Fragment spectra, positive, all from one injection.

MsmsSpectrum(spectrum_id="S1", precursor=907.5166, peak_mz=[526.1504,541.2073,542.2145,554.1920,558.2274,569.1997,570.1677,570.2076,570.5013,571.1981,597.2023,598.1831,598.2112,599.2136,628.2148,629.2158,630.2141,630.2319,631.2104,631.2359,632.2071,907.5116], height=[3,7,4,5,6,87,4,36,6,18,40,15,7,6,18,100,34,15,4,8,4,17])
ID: No confident match or formula. Retention time: 4.5 min. Collision energy 20.

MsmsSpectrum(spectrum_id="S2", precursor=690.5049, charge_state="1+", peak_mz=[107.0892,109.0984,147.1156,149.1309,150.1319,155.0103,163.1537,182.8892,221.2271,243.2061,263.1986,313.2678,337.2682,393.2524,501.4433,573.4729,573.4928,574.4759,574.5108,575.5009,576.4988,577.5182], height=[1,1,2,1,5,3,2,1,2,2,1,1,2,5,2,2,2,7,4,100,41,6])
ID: The ion is C37H73NO8P+. Class: Glycerophospholipids. Estimated probability 0.98. Retention time: 4.5 min. Collision energy 20.
Assigned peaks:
- m/z 576.4988 C36H66NO4+ (CH7O4P lost)

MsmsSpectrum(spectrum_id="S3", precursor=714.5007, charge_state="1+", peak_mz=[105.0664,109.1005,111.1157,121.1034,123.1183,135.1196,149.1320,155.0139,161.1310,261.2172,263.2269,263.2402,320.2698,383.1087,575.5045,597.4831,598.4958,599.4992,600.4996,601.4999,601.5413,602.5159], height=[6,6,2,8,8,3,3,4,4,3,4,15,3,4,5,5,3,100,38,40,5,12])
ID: The ion is C39H73NO8P+. Class: Glycerophospholipids. Estimated probability 0.93. Retention time: 4.5 min. Collision energy 20.
Assigned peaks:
- m/z 602.5159 C38H68NO4+ (CH5O4P lost)
- m/z 575.5045 C37H67O4+ (C2H6NO4P lost)
- m/z 123.1183 C9H15+
- m/z 109.1005 C8H13+

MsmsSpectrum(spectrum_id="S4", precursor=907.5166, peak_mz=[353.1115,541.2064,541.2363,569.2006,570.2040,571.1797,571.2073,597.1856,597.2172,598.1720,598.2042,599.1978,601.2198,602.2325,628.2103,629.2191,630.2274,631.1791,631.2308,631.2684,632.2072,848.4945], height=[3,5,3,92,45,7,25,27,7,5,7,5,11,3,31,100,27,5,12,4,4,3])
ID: Unassigned. Retention time: 4.5 min. Collision energy 20.

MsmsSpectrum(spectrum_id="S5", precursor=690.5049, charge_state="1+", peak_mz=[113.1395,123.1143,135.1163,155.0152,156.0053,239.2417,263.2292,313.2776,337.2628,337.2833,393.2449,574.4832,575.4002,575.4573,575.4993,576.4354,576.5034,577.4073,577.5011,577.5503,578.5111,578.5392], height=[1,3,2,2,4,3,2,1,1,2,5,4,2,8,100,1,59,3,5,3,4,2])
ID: The ion is C37H73NO8P+. Estimated probability 0.98. Retention time: 4.5 min. Collision energy 20.
Assigned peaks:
- m/z 576.5034 C36H66NO4+ (CH7O4P lost)
- m/z 574.4832 C36H64NO4+ (CH9O4P lost)

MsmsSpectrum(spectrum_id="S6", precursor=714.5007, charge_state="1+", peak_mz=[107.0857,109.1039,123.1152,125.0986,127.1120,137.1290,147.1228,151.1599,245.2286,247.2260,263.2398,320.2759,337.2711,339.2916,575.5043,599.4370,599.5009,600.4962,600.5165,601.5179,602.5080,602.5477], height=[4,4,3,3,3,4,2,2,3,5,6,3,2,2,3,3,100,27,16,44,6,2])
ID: The ion is C39H73NO8P+. Class: Glycerophospholipids. Estimated probability 0.93. Retention time: 4.5 min. Collision energy 20.
Assigned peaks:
- m/z 247.2260 C14H31O3+
- m/z 107.0857 C8H11+

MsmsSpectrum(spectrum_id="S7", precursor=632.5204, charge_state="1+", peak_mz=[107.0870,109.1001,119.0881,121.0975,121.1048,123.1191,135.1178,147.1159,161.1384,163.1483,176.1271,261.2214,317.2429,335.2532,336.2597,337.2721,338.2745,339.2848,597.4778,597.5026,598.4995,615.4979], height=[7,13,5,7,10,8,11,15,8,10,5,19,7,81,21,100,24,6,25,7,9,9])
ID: C39H70NO5+; most likely C39H66O5 as [M+NH4]+. No structure assigned. Class: Glycerolipids. Estimated probability 0.98. Retention time: 4.5 min. Collision energy 20.
Assigned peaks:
- m/z 615.4979 C39H67O5+ (NH3 lost)
- m/z 337.2721 C21H37O3+
- m/z 261.2214 C18H29O+
- m/z 176.1271 C8H18NO3+
- m/z 163.1483 C12H19+
- m/z 147.1159 C11H15+
- m/z 135.1178 C10H15+
- m/z 109.1001 C8H13+
- m/z 107.0870 C8H11+

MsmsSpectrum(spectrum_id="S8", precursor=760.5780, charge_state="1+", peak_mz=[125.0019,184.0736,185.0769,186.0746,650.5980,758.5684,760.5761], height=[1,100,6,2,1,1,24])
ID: [M+H]+ of PC 34:1, C42H82NO8P (rule-based lipid annotation). Only the total of carbons and double bonds is known. Retention time: 4.5 min. Collision energy 20.
Assigned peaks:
- m/z 760.5761 C42H83NO8P+ precursor
- m/z 184.0736 C5H15NO4P+

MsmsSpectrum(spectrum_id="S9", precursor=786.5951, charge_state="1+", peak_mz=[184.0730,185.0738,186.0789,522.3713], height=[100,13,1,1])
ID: The ion is C44H85NO8P+. Class: Glycerophospholipids. Estimated probability 0.99. Retention time: 4.5 min. Collision energy 20.
Assigned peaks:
- m/z 184.0730 C5H15NO4P+

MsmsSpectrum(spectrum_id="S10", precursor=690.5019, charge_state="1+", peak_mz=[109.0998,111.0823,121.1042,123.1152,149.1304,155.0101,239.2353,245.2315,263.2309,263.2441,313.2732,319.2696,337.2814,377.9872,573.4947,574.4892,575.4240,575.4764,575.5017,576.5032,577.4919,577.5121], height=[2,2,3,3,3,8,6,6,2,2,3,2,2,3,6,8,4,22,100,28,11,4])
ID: The ion is C37H73NO8P+. Class: Glycerophospholipids. Estimated probability 0.98. Retention time: 4.5 min. Collision energy 20.
Assigned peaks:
- m/z 575.4764 C33H68O5P+ (C4H5NO3 lost)
- m/z 239.2353 C16H31O+
- m/z 155.0101 C3H8O5P+

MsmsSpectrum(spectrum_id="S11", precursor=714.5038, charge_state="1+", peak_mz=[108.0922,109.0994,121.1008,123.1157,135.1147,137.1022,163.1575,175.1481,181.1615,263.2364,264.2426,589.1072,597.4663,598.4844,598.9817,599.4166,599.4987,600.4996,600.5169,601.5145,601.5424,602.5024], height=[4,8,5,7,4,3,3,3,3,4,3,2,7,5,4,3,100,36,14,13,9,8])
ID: The ion is C39H73NO8P+. Class: Glycerophospholipids. Estimated probability 0.93. Retention time: 4.6 min. Collision energy 20.
Assigned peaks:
- m/z 123.1157 C9H15+
- m/z 121.1008 C9H13+

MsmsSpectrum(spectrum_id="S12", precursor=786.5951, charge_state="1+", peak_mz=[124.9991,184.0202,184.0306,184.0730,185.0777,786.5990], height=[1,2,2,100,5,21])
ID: PC 36:2, C44H84NO8P, [M+H]+; phosphatidylcholine by its class-specific fragments. Retention time: 4.6 min. Collision energy 20.
Assigned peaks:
- m/z 786.5990 C44H85NO8P+ precursor
- m/z 184.0730 C5H15NO4P+

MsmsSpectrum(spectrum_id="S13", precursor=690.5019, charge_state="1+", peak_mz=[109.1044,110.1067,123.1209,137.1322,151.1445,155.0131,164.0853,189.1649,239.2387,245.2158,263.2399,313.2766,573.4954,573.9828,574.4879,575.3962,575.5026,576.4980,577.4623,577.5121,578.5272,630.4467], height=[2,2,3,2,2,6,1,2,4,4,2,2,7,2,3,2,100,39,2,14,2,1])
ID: The ion is C37H73NO8P+. Class: Glycerophospholipids. Estimated probability 0.98. Retention time: 4.6 min. Collision energy 20.
Assigned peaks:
- m/z 576.4980 C36H66NO4+ (CH7O4P lost)
- m/z 239.2387 C16H31O+

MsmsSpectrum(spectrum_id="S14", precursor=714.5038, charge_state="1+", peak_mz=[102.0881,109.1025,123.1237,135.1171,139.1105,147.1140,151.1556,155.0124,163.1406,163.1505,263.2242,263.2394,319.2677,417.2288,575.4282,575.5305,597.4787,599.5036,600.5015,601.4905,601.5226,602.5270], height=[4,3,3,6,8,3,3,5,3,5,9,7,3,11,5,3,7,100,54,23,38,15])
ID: The ion is C39H73NO8P+. Class: Glycerophospholipids. Estimated probability 0.93. Retention time: 4.6 min. Collision energy 20.
Assigned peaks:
- m/z 600.5015 C38H66NO4+ (CH7O4P lost)
- m/z 263.2394 C18H31O+
- m/z 139.1105 C9H15O+
- m/z 135.1171 C10H15+

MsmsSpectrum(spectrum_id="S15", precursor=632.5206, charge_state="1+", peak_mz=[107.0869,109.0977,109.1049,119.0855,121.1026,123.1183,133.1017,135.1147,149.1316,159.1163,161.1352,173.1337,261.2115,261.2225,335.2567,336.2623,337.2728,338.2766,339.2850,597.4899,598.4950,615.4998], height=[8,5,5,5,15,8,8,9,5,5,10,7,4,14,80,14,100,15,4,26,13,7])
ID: Lipid: DG 18:2_18:3 (C39H66O5, [M+NH4]+). Retention time: 4.6 min. Collision energy 20.
Assigned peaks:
- m/z 615.4998 C39H67O5+ (NH3 lost)
- m/z 597.4899 C39H65O4+ (H2O + NH3 lost)
- m/z 337.2728 C21H37O3+
- m/z 335.2567 C21H35O3+
- m/z 261.2225 C18H29O+
- m/z 173.1337 C13H17+
- m/z 159.1163 C12H15+
- m/z 149.1316 C11H17+
- m/z 133.1017 C10H13+
- m/z 123.1183 C9H15+
- m/z 121.1026 C9H13+
- m/z 119.0855 C9H11+
- m/z 107.0869 C8H11+

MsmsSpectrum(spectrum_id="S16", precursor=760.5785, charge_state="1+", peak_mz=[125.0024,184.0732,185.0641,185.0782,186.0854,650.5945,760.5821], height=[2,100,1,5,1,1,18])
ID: Fragments are those of a phosphatidylcholine. Mass fits PC 34:1, C42H82NO8P, as [M+H]+. Sum composition; the individual chains are not resolved. Retention time: 4.6 min. Collision energy 20.
Assigned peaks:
- m/z 760.5821 C42H83NO8P+ precursor
- m/z 184.0732 C5H15NO4P+

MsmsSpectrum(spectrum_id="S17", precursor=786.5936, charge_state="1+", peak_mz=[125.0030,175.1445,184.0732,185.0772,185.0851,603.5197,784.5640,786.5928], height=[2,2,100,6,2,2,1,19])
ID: PC 36:2, C44H84NO8P, [M+H]+; phosphatidylcholine by its class-specific fragments. Retention time: 4.6 min. Collision energy 20.
Assigned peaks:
- m/z 786.5928 C44H85NO8P+ precursor
- m/z 184.0732 C5H15NO4P+

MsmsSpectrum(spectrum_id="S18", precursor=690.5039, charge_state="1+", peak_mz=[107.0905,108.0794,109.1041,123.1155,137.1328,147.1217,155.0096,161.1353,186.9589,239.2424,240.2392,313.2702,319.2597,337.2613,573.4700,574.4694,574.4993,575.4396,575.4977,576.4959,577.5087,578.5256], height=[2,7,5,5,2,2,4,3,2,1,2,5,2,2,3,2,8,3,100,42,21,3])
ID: The ion is C37H73NO8P+. Estimated probability 0.98. Retention time: 4.6 min. Collision energy 20.
Assigned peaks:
- m/z 123.1155 C9H15+

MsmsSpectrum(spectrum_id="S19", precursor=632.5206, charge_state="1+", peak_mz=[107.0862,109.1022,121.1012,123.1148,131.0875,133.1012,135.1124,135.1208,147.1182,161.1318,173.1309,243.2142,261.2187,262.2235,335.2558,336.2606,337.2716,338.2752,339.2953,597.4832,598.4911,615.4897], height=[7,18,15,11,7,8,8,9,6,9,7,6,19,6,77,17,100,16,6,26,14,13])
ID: Level 3: DG 18:2_18:3 | C39H66O5 | [M+NH4]+. Retention time: 4.6 min. Collision energy 20.
Assigned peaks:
- m/z 597.4832 C39H65O4+ (H2O + NH3 lost)
- m/z 337.2716 C21H37O3+
- m/z 335.2558 C21H35O3+
- m/z 261.2187 C18H29O+
- m/z 173.1309 C13H17+
- m/z 161.1318 C12H17+
- m/z 147.1182 C11H15+
- m/z 133.1012 C10H13+
- m/z 121.1012 C9H13+
- m/z 109.1022 C8H13+
- m/z 107.0862 C8H11+

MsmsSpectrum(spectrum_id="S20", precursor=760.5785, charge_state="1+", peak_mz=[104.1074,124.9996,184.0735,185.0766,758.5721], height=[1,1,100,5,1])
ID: Fragments are those of a phosphatidylcholine. Mass fits PC 34:1, C42H82NO8P, as [M+H]+. Only the total of carbons and double bonds is known. Retention time: 4.6 min. Collision energy 20.
Assigned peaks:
- m/z 184.0735 C5H15NO4P+

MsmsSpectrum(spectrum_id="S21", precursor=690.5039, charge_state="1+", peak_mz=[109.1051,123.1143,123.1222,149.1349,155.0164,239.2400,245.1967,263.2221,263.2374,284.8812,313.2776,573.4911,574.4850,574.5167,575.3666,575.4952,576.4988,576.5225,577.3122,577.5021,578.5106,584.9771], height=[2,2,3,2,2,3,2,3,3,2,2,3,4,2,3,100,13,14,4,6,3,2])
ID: The ion is C37H73NO8P+. Class: Glycerophospholipids. Estimated probability 0.98. Retention time: 4.6 min. Collision energy 20.

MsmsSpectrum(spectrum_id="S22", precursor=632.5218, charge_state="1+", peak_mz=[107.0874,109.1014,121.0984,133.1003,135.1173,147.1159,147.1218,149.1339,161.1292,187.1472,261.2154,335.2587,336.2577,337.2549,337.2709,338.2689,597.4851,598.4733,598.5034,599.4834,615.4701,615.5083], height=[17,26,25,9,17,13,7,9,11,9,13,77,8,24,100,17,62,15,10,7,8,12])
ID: Lipid: DG 18:2_18:3 (C39H66O5, [M+NH4]+). Retention time: 4.6 min. Collision energy 20.
Assigned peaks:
- m/z 597.4851 C39H65O4+ (H2O + NH3 lost)
- m/z 338.2689 C20H36NO3+
- m/z 337.2709 C21H37O3+
- m/z 337.2549 C24H33O+
- m/z 335.2587 C21H35O3+
- m/z 187.1472 C14H19+
- m/z 149.1339 C11H17+
- m/z 147.1159 C11H15+
- m/z 135.1173 C10H15+
- m/z 133.1003 C10H13+
- m/z 109.1014 C8H13+

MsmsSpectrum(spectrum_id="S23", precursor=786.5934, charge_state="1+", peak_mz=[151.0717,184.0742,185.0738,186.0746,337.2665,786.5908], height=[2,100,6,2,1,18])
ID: phosphatidylcholine; PC 36:2; C44H84NO8P; [M+H]+. Retention time: 4.6 min. Collision energy 20.

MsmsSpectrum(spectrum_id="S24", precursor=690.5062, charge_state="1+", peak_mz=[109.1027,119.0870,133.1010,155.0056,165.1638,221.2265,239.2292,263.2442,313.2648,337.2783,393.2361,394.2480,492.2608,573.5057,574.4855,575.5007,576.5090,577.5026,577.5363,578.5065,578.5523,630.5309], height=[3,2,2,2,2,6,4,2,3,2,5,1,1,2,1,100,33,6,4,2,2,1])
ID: The ion is C37H73NO8P+. Class: Glycerophospholipids. Estimated probability 0.98. Retention time: 4.6 min. Collision energy 20.
Assigned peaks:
- m/z 576.5090 C33H71NO4P+ (C4H2O4 lost)
- m/z 221.2265 C16H29+

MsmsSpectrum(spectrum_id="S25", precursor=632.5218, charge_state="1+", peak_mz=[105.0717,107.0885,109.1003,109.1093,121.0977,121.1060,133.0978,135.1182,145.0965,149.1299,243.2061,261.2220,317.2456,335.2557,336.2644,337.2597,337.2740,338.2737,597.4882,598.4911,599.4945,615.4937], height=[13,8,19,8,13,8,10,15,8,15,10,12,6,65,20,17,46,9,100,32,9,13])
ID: Lipid: DG 18:2_18:3 (C39H66O5, [M+NH4]+). Retention time: 4.6 min. Collision energy 20.
Assigned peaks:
- m/z 615.4937 C39H67O5+ (NH3 lost)
- m/z 597.4882 C39H65O4+ (H2O + NH3 lost)
- m/z 337.2740 C21H37O3+
- m/z 335.2557 C21H35O3+
- m/z 317.2456 C21H33O2+
- m/z 261.2220 C18H29O+
- m/z 135.1182 C10H15+
- m/z 109.1003 C8H13+

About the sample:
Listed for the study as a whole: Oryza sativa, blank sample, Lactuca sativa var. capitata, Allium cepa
MS platform: Waters Xevo G2 Q-Tof
This injection: organism: Lindera praecox; tissue: fruit
Project: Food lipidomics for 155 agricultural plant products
